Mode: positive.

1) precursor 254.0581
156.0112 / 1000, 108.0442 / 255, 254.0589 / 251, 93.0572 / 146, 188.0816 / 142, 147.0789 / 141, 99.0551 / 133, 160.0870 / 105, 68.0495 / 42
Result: C10H12N3O3S+; most likely C10H11N3O3S as [M+H]+. No structure assigned. Likely class: Benzene and substituted derivatives. Estimated probability 1.00. Retention 4.0 min.
Assigned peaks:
- m/z 254.0589 C10H12N3O3S+ (precursor)
- m/z 188.0816 C10H10N3O+ (H2O2S lost)
- m/z 160.0870 C9H10N3+ (CH2O3S lost)
- m/z 156.0112 C6H6NO2S+ (C4H6N2O lost)
- m/z 147.0789 C8H9N3+•
- m/z 108.0442 C6H6NO+
- m/z 99.0551 C4H7N2O+
- m/z 93.0572 C6H7N+•
- m/z 68.0495 C4H6N+

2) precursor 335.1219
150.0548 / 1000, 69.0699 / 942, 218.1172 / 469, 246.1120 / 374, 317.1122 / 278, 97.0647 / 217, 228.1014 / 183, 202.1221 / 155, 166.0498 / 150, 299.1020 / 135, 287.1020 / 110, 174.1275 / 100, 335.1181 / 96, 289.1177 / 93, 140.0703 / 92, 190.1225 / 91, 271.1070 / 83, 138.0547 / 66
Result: The ion is C16H19N2O6+. Estimated probability 0.95. Retention 4.0 min.
Assigned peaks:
- m/z 317.1122 C16H17N2O5+ (H2O lost)
- m/z 299.1020 C16H15N2O4+ (2 H2O lost)
- m/z 289.1177 C15H17N2O4+ (CH2O2 lost)
- m/z 287.1020 C15H15N2O4+ (CH4O2 lost)
- m/z 271.1070 C15H15N2O3+ (CH2O2 + H2O lost)
- m/z 246.1120 C14H16NO3+ (C2H3NO3 lost)
- m/z 228.1014 C14H14NO2+
- m/z 218.1172 C13H16NO2+
- m/z 202.1221 C13H16NO+
- m/z 190.1225 C12H16NO+
- m/z 174.1275 C12H16N+
- m/z 166.0498 C8H8NO3+
- m/z 150.0548 C8H8NO2+
- m/z 140.0703 C7H10NO2+
- m/z 138.0547 C7H8NO2+
- m/z 97.0647 C6H9O+
- m/z 69.0699 C5H9+

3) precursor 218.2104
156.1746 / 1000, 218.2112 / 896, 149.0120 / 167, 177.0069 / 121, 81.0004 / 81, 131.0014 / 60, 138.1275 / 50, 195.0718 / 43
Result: C12H28NO2+; most likely C12H27NO2 as [M+H]+. No structure assigned. Likely class: Organonitrogen compounds. Estimated probability 0.98. Retention 4.0 min.
Possible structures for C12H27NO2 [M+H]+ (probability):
- 2-[2-(octylamino)ethoxy]ethanol, CCCCCCCCNCCOCCO 29%
- other 71%
Assigned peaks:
- m/z 218.2112 C12H28NO2+ (precursor)
- m/z 156.1746 C10H22N+ (C2H6O2 lost)
- m/z 138.1275 C9H16N+ (C3H12O2 lost)

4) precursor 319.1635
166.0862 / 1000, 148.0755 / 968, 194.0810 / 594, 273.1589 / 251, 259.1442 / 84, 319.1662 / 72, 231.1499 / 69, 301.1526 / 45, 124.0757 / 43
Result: C17H23N2O4+; most likely C17H22N2O4 as [M+H]+. No structure assigned. Estimated probability 0.93. Retention 4.0 min.
Assigned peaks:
- m/z 319.1662 C17H23N2O4+ (precursor)
- m/z 273.1589 C16H21N2O2+ (CH2O2 lost)
- m/z 259.1442 C15H19N2O2+ (C2H4O2 lost)
- m/z 231.1499 C14H19N2O+ (C3H4O3 lost)
- m/z 194.0810 C10H12NO3+
- m/z 166.0862 C9H12NO2+
- m/z 148.0755 C9H10NO+
- m/z 124.0757 C7H10NO+

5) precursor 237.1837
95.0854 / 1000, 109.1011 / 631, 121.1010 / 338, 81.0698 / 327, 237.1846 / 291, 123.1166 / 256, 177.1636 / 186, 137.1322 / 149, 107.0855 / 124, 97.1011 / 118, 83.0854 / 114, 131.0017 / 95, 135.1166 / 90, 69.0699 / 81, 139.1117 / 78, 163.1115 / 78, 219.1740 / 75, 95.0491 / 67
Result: C15H25O2+; most likely C15H24O2 as [M+H]+. No structure assigned. Estimated probability 0.86. Retention 4.1 min.
Assigned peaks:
- m/z 237.1846 C15H25O2+ (precursor)
- m/z 219.1740 C15H23O+ (H2O lost)
- m/z 177.1636 C13H21+ (C2H4O2 lost)
- m/z 163.1115 C11H15O+ (C4H10O lost)
- m/z 139.1117 C9H15O+ (C6H10O lost)
- m/z 137.1322 C10H17+
- m/z 135.1166 C10H15+
- m/z 123.1166 C9H15+
- m/z 121.1010 C9H13+
- m/z 109.1011 C8H13+
- m/z 107.0855 C8H11+
- m/z 97.1011 C7H13+
- m/z 95.0854 C7H11+
- m/z 95.0491 C6H7O+
- m/z 83.0854 C6H11+
- m/z 81.0698 C6H9+
- m/z 69.0699 C5H9+

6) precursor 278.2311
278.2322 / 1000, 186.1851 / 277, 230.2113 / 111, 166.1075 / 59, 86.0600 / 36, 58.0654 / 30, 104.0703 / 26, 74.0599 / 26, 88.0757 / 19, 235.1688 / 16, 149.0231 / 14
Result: The ion is C14H32NO4+. Likely class: Organonitrogen compounds. Estimated probability 0.97. Retention 4.1 min.
Assigned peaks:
- m/z 278.2322 C14H32NO4+ (precursor)
- m/z 230.2113 C13H28NO2+ (CH4O2 lost)
- m/z 186.1851 C11H24NO+ (C3H8O3 lost)
- m/z 166.1075 C6H16NO4+
- m/z 104.0703 C4H10NO2+
- m/z 88.0757 C4H10NO+
- m/z 86.0600 C4H8NO+
- m/z 74.0599 C3H8NO+
- m/z 58.0654 C3H8N+

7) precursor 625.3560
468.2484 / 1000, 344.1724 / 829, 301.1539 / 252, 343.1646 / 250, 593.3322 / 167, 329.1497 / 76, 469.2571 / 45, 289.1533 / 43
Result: C34H49N4O7+; most likely C34H48N4O7 as [M+H]+. No structure assigned. Likely class: Tetrapyrroles and derivatives. Estimated probability 0.97. Retention 4.1 min.
Assigned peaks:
- m/z 593.3322 C33H45N4O6+ (CH4O lost)
- m/z 469.2571 C28H37O6+
- m/z 468.2484 C26H34N3O5+
- m/z 344.1724 C19H24N2O4+•
- m/z 343.1646 C19H23N2O4+
- m/z 329.1497 C18H21N2O4+
- m/z 301.1539 C17H21N2O3+
- m/z 289.1533 C16H21N2O3+

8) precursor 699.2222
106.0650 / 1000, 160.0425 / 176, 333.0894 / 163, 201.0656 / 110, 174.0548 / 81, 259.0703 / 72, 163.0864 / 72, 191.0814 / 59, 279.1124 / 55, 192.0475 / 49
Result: The ion is C32H39N6O8S2+. Likely class: Peptidomimetics. Estimated probability 0.99. Retention 4.1 min.
Assigned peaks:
- m/z 192.0475 C10H10NOS+
- m/z 191.0814 C10H11N2O2+
- m/z 174.0548 C10H8NO2+
- m/z 163.0864 C9H11N2O+
- m/z 160.0425 C6H10NO2S+
- m/z 106.0650 C7H8N+

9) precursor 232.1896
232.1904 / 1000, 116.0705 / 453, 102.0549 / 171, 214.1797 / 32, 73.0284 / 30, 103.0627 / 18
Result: The ion is C12H26NO3+. Estimated probability 0.99. Retention 4.1 min.
Assigned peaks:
- m/z 232.1904 C12H26NO3+ (precursor)
- m/z 214.1797 C12H24NO2+ (H2O lost)
- m/z 116.0705 C5H10NO2+
- m/z 102.0549 C4H8NO2+
- m/z 73.0284 C3H5O2+

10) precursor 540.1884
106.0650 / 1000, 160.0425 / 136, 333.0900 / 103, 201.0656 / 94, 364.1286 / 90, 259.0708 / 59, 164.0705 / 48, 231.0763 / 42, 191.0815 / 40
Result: C26H30N5O6S+; most likely C26H29N5O6S as [M+H]+. No structure assigned. Likely class: Peptidomimetics. Estimated probability 0.97. Retention 4.1 min.
Assigned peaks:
- m/z 191.0815 C10H11N2O2+
- m/z 164.0705 C9H10NO2+
- m/z 160.0425 C6H10NO2S+
- m/z 106.0650 C7H8N+

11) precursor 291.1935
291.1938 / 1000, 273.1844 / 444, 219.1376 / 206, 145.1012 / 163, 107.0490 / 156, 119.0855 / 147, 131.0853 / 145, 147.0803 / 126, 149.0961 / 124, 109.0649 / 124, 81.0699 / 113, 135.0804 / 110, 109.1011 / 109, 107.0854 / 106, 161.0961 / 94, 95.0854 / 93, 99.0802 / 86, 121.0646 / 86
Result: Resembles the [M+H-2H2O]+ spectrum of FA 18:2;O3 (m/z 293.2111); the precursor differs by -H2. That gives C18H27O3+. The formula is firmer than the structure. Retention 4.1 min.
Assigned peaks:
- m/z 291.1938 C18H27O3+ (precursor)
- m/z 273.1844 C18H25O2+ (H2O lost)
- m/z 161.0961 C11H13O+
- m/z 149.0961 C10H13O+
- m/z 147.0803 C10H11O+
- m/z 145.1012 C11H13+
- m/z 135.0804 C9H11O+
- m/z 131.0853 C10H11+
- m/z 121.0646 C8H9O+
- m/z 119.0855 C9H11+
- m/z 109.1011 C8H13+
- m/z 109.0649 C7H9O+
- m/z 107.0854 C8H11+
- m/z 107.0490 C7H7O+
- m/z 95.0854 C7H11+
- m/z 81.0699 C6H9+

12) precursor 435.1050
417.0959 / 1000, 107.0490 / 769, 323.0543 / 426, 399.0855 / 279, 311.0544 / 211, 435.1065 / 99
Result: The ion is C24H19O8+. Estimated probability 1.00. Retention 4.2 min.
Assigned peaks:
- m/z 435.1065 C24H19O8+ (precursor)
- m/z 417.0959 C24H17O7+ (H2O lost)
- m/z 399.0855 C24H15O6+ (2 H2O lost)
- m/z 323.0543 C18H11O6+
- m/z 311.0544 C17H11O6+
- m/z 107.0490 C7H7O+

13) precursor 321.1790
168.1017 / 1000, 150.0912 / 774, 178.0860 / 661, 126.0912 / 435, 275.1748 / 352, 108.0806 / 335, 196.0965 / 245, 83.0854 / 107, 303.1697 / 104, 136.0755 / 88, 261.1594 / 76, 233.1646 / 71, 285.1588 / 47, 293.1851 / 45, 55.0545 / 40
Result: C17H25N2O4+; most likely C17H24N2O4 as [M+H]+. No structure assigned. Estimated probability 0.92. Retention 4.2 min.
Assigned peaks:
- m/z 303.1697 C17H23N2O3+ (H2O lost)
- m/z 293.1851 C16H25N2O3+ (CO lost)
- m/z 285.1588 C17H21N2O2+ (2 H2O lost)
- m/z 275.1748 C16H23N2O2+ (CH2O2 lost)
- m/z 261.1594 C15H21N2O2+ (C2H4O2 lost)
- m/z 233.1646 C14H21N2O+ (C3H4O3 lost)
- m/z 196.0965 C10H14NO3+
- m/z 178.0860 C10H12NO2+
- m/z 168.1017 C9H14NO2+
- m/z 150.0912 C9H12NO+
- m/z 136.0755 C8H10NO+
- m/z 126.0912 C7H12NO+
- m/z 108.0806 C7H10N+
- m/z 83.0854 C6H11+
- m/z 55.0545 C4H7+

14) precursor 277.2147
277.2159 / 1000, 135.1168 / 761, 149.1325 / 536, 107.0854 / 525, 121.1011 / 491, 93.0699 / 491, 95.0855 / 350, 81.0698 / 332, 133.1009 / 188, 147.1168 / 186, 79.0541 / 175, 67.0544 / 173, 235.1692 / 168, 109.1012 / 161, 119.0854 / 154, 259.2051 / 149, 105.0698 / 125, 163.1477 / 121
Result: The ion is C18H29O2+. Estimated probability 1.00. Retention 4.2 min.
Assigned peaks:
- m/z 277.2159 C18H29O2+ (precursor)
- m/z 259.2051 C18H27O+ (H2O lost)
- m/z 235.1692 C15H23O2+ (C3H6 lost)
- m/z 163.1477 C12H19+
- m/z 149.1325 C11H17+
- m/z 147.1168 C11H15+
- m/z 135.1168 C10H15+
- m/z 133.1009 C10H13+
- m/z 121.1011 C9H13+
- m/z 119.0854 C9H11+
- m/z 109.1012 C8H13+
- m/z 107.0854 C8H11+
- m/z 105.0698 C8H9+
- m/z 95.0855 C7H11+
- m/z 93.0699 C7H9+
- m/z 81.0698 C6H9+
- m/z 79.0541 C6H7+
- m/z 67.0544 C5H7+

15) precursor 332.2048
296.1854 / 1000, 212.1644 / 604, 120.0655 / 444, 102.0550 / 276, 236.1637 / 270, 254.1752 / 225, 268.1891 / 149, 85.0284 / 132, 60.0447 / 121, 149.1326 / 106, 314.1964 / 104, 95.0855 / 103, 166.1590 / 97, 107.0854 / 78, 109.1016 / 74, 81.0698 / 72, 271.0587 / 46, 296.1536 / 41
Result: C16H30NO6+; most likely C16H29NO6 as [M+H]+. No structure assigned. Estimated probability 0.98. Retention 4.2 min.
Assigned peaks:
- m/z 314.1964 C16H28NO5+ (H2O lost)
- m/z 296.1854 C16H26NO4+ (2 H2O lost)
- m/z 254.1752 C14H24NO3+ (C2H6O3 lost)
- m/z 236.1637 C14H22NO2+ (C2H8O4 lost)
- m/z 212.1644 C12H22NO2+
- m/z 166.1590 C11H20N+
- m/z 149.1326 C11H17+
- m/z 120.0655 C4H10NO3+
- m/z 109.1016 C8H13+
- m/z 107.0854 C8H11+
- m/z 102.0550 C4H8NO2+
- m/z 95.0855 C7H11+
- m/z 85.0284 C4H5O2+
- m/z 81.0698 C6H9+
- m/z 60.0447 C2H6NO+

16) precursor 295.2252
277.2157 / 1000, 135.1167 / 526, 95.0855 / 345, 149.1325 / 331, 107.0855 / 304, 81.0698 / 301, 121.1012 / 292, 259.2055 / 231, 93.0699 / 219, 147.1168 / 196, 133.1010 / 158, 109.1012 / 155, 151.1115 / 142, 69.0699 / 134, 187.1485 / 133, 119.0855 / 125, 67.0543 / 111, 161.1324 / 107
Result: The ion is C18H31O3+. Estimated probability 1.00. Retention 4.2 min.
Assigned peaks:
- m/z 277.2157 C18H29O2+ (H2O lost)
- m/z 259.2055 C18H27O+ (2 H2O lost)
- m/z 161.1324 C12H17+
- m/z 151.1115 C10H15O+
- m/z 149.1325 C11H17+
- m/z 147.1168 C11H15+
- m/z 135.1167 C10H15+
- m/z 133.1010 C10H13+
- m/z 121.1012 C9H13+
- m/z 119.0855 C9H11+
- m/z 109.1012 C8H13+
- m/z 107.0855 C8H11+
- m/z 95.0855 C7H11+
- m/z 93.0699 C7H9+
- m/z 81.0698 C6H9+
- m/z 69.0699 C5H9+
- m/z 67.0543 C5H7+

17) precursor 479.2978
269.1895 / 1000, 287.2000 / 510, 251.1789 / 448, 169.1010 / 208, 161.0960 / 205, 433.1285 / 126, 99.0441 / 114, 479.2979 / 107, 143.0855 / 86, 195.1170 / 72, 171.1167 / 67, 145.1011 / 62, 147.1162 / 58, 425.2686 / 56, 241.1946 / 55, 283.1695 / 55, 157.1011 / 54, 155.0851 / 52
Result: The ion is C27H43O7+. Likely class: Steroids and steroid derivatives. Estimated probability 1.00. Retention 4.3 min.
Assigned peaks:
- m/z 479.2979 C27H43O7+ (precursor)
- m/z 425.2686 C27H37O4+ (3 H2O lost)
- m/z 287.2000 C19H27O2+
- m/z 269.1895 C19H25O+
- m/z 251.1789 C19H23+
- m/z 241.1946 C18H25+
- m/z 195.1170 C15H15+
- m/z 171.1167 C13H15+
- m/z 169.1010 C13H13+
- m/z 161.0960 C11H13O+
- m/z 157.1011 C12H13+
- m/z 155.0851 C12H11+
- m/z 147.1162 C11H15+
- m/z 145.1011 C11H13+
- m/z 143.0855 C11H11+
- m/z 99.0441 C5H7O2+

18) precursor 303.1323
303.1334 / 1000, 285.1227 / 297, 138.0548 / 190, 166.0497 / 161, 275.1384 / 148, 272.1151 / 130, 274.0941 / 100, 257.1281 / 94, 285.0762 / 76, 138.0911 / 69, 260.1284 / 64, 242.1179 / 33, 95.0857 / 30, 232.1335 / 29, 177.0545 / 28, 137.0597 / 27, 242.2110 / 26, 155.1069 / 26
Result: C16H19N2O4+; most likely C16H18N2O4 as [M+H]+. No structure assigned. Estimated probability 0.84. Retention 4.3 min.
Assigned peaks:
- m/z 303.1334 C16H19N2O4+ (precursor)
- m/z 285.1227 C16H17N2O3+ (H2O lost)
- m/z 275.1384 C15H19N2O3+ (CO lost)
- m/z 274.0941 C14H14N2O4+•
- m/z 272.1151 C15H16N2O3+•
- m/z 260.1284 C15H18NO3+ (HNCO lost)
- m/z 257.1281 C15H17N2O2+ (CH2O2 lost)
- m/z 242.1179 C15H16NO2+ (CH3NO2 lost)
- m/z 232.1335 C14H18NO2+ (C2HNO2 lost)
- m/z 177.0545 C10H9O3+
- m/z 166.0497 C8H8NO3+
- m/z 155.1069 C9H15O2+
- m/z 138.0911 C8H12NO+
- m/z 138.0548 C7H8NO2+
- m/z 137.0597 C8H9O2+
- m/z 95.0857 C7H11+

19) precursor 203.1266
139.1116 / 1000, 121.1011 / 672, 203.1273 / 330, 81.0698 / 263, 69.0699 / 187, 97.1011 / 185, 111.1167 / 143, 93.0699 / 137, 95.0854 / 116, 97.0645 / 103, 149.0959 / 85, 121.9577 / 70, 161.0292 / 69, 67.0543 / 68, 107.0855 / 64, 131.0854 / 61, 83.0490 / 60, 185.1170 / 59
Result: C10H18O4, seen as [M+H]+. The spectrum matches Sebacic acid, O=C(O)CCCCCCCCC(=O)O (MSI level 2). Belongs to Lipids and lipid-like molecules / Fatty Acyls. Retention 4.3 min.
Assigned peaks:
- m/z 203.1273 C10H19O4+ (precursor)
- m/z 149.0959 C10H13O+ (3 H2O lost)
- m/z 139.1116 C9H15O+ (CH2O2 + H2O lost)
- m/z 131.0854 C10H11+ (H8O4 lost)
- m/z 121.1011 C9H13+ (CH6O4 lost)
- m/z 111.1167 C8H15+ (C2H4O4 lost)
- m/z 107.0855 C8H11+ (C2H8O4 lost)
- m/z 97.1011 C7H13+
- m/z 97.0645 C6H9O+
- m/z 95.0854 C7H11+
- m/z 93.0699 C7H9+
- m/z 83.0490 C5H7O+
- m/z 81.0698 C6H9+
- m/z 69.0699 C5H9+
- m/z 67.0543 C5H7+

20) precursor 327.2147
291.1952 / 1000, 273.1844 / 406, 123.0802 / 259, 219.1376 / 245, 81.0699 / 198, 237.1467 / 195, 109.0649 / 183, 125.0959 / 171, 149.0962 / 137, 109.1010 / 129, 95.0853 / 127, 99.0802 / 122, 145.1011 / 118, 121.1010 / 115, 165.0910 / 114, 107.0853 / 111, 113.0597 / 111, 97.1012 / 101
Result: C18H31O5+; most likely C18H30O5 as [M+H]+. No structure assigned. Estimated probability 0.82. Retention 4.3 min.
Assigned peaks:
- m/z 291.1952 C18H27O3+ (2 H2O lost)
- m/z 273.1844 C18H25O2+ (3 H2O lost)
- m/z 165.0910 C10H13O2+
- m/z 149.0962 C10H13O+
- m/z 145.1011 C11H13+
- m/z 125.0959 C8H13O+
- m/z 123.0802 C8H11O+
- m/z 121.1010 C9H13+
- m/z 113.0597 C6H9O2+
- m/z 109.1010 C8H13+
- m/z 109.0649 C7H9O+
- m/z 107.0853 C8H11+
- m/z 99.0802 C6H11O+
- m/z 97.1012 C7H13+
- m/z 95.0853 C7H11+
- m/z 81.0699 C6H9+

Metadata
Sample origin: Capra hircus
Mass spectrometer: Q Exactive
Preparation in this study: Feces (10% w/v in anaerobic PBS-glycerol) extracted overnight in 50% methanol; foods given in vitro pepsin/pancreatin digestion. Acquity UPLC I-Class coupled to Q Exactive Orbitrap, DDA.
Method: LC-MS/MS, Q Exactive, DDA
Extract: 50% methanol
Material: feces
Data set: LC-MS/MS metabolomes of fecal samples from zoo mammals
Keywords: Feces
